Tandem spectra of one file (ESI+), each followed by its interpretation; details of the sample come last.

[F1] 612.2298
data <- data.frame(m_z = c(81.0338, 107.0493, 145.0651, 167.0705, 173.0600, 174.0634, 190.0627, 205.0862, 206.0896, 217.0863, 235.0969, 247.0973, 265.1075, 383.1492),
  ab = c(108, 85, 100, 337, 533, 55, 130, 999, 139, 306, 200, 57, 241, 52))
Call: Assigned ions: 217.0863 C13H13O3+, 205.0862 C12H13O3+, 173.0600 C11H9O2+, 167.0705 C9H11O3+. Likely formula C28H34O14 ([M+NH4]+, ion C28H38NO14+). Confidence 0.99. It comes off at 2.8 min.
Possible structures for C28H34O14 [M+NH4]+ (probability): COc1cc(C2OCC3C(c4cc(OC)c(OC5OC(C(=O)O)C(O)C(O)C5O)c(OC)c4)OCC23)cc(OC)c1O (in silico) 0.10 | other 0.90

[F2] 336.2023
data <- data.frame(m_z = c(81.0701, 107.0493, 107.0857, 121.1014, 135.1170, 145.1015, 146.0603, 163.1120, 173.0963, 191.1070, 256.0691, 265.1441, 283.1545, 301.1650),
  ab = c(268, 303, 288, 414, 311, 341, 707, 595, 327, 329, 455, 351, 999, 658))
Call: Peaks explained: 301.1650 C15H25O6+, 283.1545 C15H23O5+. Ion formula C15H30NO7+; adduct and structure open. Confidence 0.99. It comes off at 2.8 min.

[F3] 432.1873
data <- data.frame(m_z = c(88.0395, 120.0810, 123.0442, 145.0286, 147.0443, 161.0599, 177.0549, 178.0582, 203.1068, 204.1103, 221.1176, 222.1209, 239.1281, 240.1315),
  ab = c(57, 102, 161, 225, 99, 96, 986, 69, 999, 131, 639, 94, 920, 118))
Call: Assigned ions: 239.1281 C13H19O4+, 221.1176 C13H17O3+, 203.1068 C13H15O2+, 177.0549 C10H9O3+. Likely formula C19H26O10 ([M+NH4]+, ion C19H30NO10+). Confidence 0.97. It comes off at 2.9 min.

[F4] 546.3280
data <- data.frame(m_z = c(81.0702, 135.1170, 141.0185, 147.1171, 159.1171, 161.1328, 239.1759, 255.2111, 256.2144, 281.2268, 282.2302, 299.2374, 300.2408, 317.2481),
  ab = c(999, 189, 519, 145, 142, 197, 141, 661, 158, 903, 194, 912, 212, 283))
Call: Fragment formulas: 317.2481 C21H33O2+, 299.2374 C21H31O+, 281.2268 C21H29+, 255.2111 C19H27+, 141.0185 C6H5O4+, 81.0702 C6H9+. Likely formula C27H44O10 ([M+NH4]+, ion C27H48NO10+). Confidence 0.95. It comes off at 2.9 min.

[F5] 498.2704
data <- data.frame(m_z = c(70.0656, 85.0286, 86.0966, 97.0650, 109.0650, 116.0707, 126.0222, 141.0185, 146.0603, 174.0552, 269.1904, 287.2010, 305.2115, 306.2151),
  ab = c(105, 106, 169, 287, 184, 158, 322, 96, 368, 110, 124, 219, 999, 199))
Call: Peaks explained: 305.2115 C19H29O3+, 97.0650 C6H9O+. Ion formula C25H40NO9+; adduct and structure open. Confidence 0.97. It comes off at 2.9 min.

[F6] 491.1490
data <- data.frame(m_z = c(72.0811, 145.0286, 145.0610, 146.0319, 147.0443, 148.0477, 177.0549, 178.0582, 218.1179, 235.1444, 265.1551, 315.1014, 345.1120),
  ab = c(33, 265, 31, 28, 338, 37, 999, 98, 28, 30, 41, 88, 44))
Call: Likely formula C23H26N2O8S ([M+H]+, ion C23H27N2O8S+). Confidence 0.99. It comes off at 2.9 min.
Possible structures for C23H26N2O8S [M+H]+ (probability): COc1cc(C=CC(=O)NCCCCNC(=O)C=Cc2ccc(OS(=O)(=O)O)cc2)ccc1O (in silico) 0.17 | COc1cc(C=CC(=O)N(CCCCN)C(=O)C=Cc2ccc(OS(=O)(=O)O)cc2)ccc1O (in silico) 0.03 | other 0.80

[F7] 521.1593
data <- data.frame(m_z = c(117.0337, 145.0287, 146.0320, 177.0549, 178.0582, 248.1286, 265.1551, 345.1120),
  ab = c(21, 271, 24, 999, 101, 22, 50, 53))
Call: Fragment formulas: 265.1551 C14H21N2O3+, 248.1286 C14H18NO3+, 177.0549 C10H9O3+, 145.0287 C9H5O2+. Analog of Diferuloyl putrescine (COc1cc(C=CC(=O)NCCCCNC(=O)C=Cc2ccc(O)c(OC)c2)ccc1O); mass difference +79.9568, +O3S. So [M+H]+ of C24H28N2O9S. The link is tentative. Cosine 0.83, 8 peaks. It comes off at 3.0 min.

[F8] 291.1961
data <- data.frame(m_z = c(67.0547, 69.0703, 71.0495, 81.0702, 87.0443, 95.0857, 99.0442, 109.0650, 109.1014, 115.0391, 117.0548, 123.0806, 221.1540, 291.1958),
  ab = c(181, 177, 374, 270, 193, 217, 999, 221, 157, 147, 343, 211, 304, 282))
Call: Ion formula C18H27O3+; adduct and structure open. Confidence 1.00. It comes off at 3.0 min.

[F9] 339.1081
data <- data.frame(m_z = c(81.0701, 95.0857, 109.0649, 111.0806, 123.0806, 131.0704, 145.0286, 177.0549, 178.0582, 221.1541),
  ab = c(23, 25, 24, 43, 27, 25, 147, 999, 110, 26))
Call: Peaks explained: 177.0549 C10H9O3+, 145.0286 C9H5O2+, 111.0806 C7H11O+. Ion formula C16H19O8+; adduct and structure open. Confidence 1.00. It comes off at 3.0 min.

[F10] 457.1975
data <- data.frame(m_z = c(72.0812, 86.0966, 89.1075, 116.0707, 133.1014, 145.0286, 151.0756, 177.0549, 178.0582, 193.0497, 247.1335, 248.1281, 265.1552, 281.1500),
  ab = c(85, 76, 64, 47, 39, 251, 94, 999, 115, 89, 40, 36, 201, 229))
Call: Main product ions: 281.1500 C14H21N2O4+, 265.1552 C14H21N2O3+, 177.0549 C10H9O3+, 145.0286 C9H5O2+. Likely formula C24H28N2O7 ([M+H]+, ion C24H29N2O7+). Confidence 0.97. It comes off at 3.1 min.

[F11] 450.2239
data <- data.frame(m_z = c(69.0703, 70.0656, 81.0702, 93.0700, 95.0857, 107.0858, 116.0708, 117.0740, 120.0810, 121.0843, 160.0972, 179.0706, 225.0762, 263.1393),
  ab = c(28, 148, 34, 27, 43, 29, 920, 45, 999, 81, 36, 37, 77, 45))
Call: Fragments: 120.0810 C8H10N+, 116.0708 C5H10NO2+. Likely formula C22H31N3O7 ([M+H]+, ion C22H32N3O7+). Confidence 0.94. It comes off at 3.1 min.

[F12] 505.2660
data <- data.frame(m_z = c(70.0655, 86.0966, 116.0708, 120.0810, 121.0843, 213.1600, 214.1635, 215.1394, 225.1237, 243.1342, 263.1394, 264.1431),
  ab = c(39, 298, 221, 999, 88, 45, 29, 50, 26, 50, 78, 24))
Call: Peaks explained: 263.1394 C14H19N2O3+, 120.0810 C8H10N+, 116.0708 C5H10NO2+, 86.0966 C5H12N+. Ion formula C25H37N4O7+; adduct and structure open. Confidence 1.00. It comes off at 3.1 min.

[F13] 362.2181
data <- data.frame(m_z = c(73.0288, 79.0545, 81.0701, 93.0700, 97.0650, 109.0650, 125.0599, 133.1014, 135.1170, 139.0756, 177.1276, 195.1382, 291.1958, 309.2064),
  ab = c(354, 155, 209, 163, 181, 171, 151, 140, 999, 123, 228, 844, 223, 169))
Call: Fragments: 195.1382 C12H19O2+, 177.1276 C12H17O+, 135.1170 C10H15+, 73.0288 C3H5O2+. Likely formula C17H28O7 ([M+NH4]+, ion C17H32NO7+). Confidence 0.96. It comes off at 3.1 min.
Possible structures for C17H28O7 [M+NH4]+ (probability): CCC=CCC1C(CC(=O)O)CCC1OC1OCC(O)C(O)C1O (in silico) 0.12 | other 0.88

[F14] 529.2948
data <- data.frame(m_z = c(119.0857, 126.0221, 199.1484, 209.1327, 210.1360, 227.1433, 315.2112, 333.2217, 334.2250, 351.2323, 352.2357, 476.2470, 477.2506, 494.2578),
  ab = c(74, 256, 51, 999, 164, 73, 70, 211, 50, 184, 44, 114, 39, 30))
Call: Assigned ions: 476.2470 C26H38NO5S+, 126.0221 C2H8NO3S+. Likely formula C26H41NO7S ([M+NH4]+, ion C26H45N2O7S+). Likely class: Steroids and steroid derivatives. Confidence 0.96. It comes off at 3.2 min.

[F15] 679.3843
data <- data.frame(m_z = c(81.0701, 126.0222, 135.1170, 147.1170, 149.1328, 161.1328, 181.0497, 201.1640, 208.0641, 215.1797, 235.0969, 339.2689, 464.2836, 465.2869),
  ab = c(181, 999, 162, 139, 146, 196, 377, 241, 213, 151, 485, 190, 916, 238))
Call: Likely formula C32H55NO11S ([M+NH4]+, ion C32H59N2O11S+). Confidence 0.92. It comes off at 3.2 min.
Possible structures for C32H55NO11S [M+NH4]+ (probability): CC(CCC(=O)NCCS(=O)(=O)O)C1CCC2C3C(O)CC4CC(OC5OC(CO)C(O)C(O)C5O)CCC4(C)C3CCC12C (in silico) 0.09 | CC(CCC(=O)NCCS(=O)(=O)O)C1CCC2C3C(OC4OC(CO)C(O)C(O)C4O)CC4CC(O)CCC4(C)C3CCC12C (in silico) 0.03 | other 0.88

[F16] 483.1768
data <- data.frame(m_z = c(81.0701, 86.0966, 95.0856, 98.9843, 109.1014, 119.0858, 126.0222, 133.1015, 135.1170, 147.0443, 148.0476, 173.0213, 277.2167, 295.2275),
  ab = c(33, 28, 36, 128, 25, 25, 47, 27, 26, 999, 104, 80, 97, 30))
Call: No confident match or formula. It comes off at 3.2 min.

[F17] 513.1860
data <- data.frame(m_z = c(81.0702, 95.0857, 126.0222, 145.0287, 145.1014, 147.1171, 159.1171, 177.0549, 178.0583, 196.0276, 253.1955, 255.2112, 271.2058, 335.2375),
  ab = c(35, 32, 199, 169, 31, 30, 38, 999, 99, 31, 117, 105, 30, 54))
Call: Unknown. It comes off at 3.3 min.

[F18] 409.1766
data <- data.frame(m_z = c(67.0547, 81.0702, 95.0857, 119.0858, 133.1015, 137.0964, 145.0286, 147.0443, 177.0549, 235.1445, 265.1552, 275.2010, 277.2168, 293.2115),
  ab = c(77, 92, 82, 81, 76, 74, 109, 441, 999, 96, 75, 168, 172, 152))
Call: Peaks explained: 235.1445 C13H19N2O2+, 177.0549 C10H9O3+, 147.0443 C9H7O2+, 145.0286 C9H5O2+. Likely formula C23H24N2O5 ([M+H]+, ion C23H25N2O5+). Likely class: Cinnamic acids and derivatives. Confidence 0.93. It comes off at 3.3 min.

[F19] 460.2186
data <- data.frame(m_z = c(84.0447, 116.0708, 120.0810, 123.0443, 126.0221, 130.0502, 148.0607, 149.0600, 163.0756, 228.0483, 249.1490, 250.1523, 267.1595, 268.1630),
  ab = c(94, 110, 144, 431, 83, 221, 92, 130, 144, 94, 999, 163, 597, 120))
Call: Assigned ions: 267.1595 C15H23O4+, 249.1490 C15H21O3+. Ion formula C21H34NO10+; adduct and structure open. Confidence 1.00. It comes off at 3.3 min.

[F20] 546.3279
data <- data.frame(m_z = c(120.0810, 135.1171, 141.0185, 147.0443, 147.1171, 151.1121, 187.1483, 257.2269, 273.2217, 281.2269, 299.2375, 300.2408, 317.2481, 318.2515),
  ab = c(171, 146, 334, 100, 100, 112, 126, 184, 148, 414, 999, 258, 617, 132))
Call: Main product ions: 317.2481 C21H33O2+, 299.2375 C21H31O+. Likely formula C27H44O10 ([M+NH4]+, ion C27H48NO10+). Confidence 0.97. It comes off at 3.4 min.

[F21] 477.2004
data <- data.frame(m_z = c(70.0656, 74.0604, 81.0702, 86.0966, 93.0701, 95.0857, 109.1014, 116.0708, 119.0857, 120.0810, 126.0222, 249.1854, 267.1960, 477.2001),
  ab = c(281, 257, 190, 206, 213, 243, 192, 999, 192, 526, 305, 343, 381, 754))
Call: Likely formula C25H30N2O6 ([M+Na]+, ion C25H30N2NaO6+). This ion alone may not settle the call. Confidence 0.91. It comes off at 3.4 min.

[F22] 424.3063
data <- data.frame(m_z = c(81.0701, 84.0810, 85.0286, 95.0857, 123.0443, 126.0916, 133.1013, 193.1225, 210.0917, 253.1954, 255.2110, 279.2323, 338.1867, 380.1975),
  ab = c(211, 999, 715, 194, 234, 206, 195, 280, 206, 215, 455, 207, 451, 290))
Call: Peaks explained: 193.1225 C12H17O2+, 123.0443 C7H7O2+, 85.0286 C4H5O2+, 84.0810 C5H10N+. acylcarnitine; CAR 17:3;O; C24H41NO5; [M+H]+. It comes off at 3.4 min.

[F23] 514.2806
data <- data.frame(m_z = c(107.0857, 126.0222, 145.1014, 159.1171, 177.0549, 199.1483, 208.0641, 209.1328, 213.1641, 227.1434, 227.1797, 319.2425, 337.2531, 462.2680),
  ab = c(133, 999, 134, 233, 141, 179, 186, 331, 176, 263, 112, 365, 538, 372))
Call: Assigned ions: 462.2680 C27H33FN5O+, 337.2531 C24H33O+, 319.2425 C24H31+. Level 4: C28H34F3N5O | [M+H]+. It comes off at 3.4 min.

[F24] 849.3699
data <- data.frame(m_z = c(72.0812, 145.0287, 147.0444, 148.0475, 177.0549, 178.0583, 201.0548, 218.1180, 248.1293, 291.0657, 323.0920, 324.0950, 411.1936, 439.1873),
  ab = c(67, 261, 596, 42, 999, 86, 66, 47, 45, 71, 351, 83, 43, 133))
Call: No annotation. It comes off at 3.5 min.

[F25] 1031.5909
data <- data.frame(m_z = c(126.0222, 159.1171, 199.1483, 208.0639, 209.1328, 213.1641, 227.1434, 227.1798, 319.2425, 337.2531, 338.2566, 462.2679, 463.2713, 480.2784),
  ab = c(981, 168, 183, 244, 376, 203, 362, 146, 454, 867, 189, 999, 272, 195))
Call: Assigned ions: 480.2784 C26H42NO5S+, 462.2679 C26H40NO4S+, 227.1434 C16H19O+, 213.1641 C16H21+, 208.0639 C7H14NO4S+, 126.0222 C2H8NO3S+. Ion formula C52H91N2O14S2+; adduct and structure open. Confidence 1.00. It comes off at 3.5 min.
Possible structures for C26H45NO7S [2M+H]+ (probability): taurohyocholic acid, CC(CCC(=O)NCCS(=O)(=O)O)C1CCC2C3C(O)C(O)C4CC(O)CCC4(C)C3CCC12C 0.30 | other 0.70

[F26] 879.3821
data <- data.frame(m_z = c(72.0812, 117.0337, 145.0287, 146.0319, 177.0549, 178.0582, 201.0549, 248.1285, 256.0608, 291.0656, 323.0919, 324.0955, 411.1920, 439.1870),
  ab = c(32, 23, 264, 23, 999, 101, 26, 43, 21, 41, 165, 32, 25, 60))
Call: No annotation. It comes off at 3.5 min.

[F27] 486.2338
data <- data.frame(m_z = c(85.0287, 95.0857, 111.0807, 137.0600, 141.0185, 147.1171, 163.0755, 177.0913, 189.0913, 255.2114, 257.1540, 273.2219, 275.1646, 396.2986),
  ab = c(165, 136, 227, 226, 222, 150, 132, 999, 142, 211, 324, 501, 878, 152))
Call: Assigned ions: 275.1646 C17H23O3+, 273.2219 C19H29O+, 257.1540 C17H21O2+, 177.0913 C11H13O2+. Likely formula C23H32O10 ([M+NH4]+, ion C23H36NO10+). Confidence 0.92. It comes off at 3.5 min.

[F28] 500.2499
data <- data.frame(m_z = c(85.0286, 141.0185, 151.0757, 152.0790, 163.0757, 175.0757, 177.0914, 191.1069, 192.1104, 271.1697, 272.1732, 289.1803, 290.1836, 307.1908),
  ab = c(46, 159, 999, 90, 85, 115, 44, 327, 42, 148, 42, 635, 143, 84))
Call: Fragments: 289.1803 C18H25O3+, 191.1069 C12H15O2+, 151.0757 C9H11O2+. Likely formula C24H34O10 ([M+NH4]+, ion C24H38NO10+). Confidence 0.98. It comes off at 3.6 min.

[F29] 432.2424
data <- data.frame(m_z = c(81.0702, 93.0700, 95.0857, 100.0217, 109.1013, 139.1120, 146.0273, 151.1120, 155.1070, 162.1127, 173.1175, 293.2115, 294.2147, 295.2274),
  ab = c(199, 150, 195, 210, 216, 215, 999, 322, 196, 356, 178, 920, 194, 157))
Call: Fragments: 293.2115 C18H29O3+, 162.1127 C7H16NO3+, 146.0273 C5H8NO2S+. Ion C21H38NO6S+; neutral C21H37NO6S, RDBE 4; structure open. It comes off at 3.7 min.

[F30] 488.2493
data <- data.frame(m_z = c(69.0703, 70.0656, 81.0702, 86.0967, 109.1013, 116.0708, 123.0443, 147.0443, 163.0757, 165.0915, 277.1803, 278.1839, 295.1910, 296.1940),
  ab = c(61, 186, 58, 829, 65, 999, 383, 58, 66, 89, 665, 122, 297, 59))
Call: Peaks explained: 295.1910 C17H27O4+, 277.1803 C17H25O3+, 165.0915 C10H13O2+, 123.0443 C7H7O2+. Ion formula C23H38NO10+; adduct and structure open. Confidence 0.98. It comes off at 3.7 min.

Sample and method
Species: Mus musculus
Instrument: Q Exactive
This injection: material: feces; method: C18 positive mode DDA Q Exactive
Project: Maternal Infant Mouse Antibiotics
Repository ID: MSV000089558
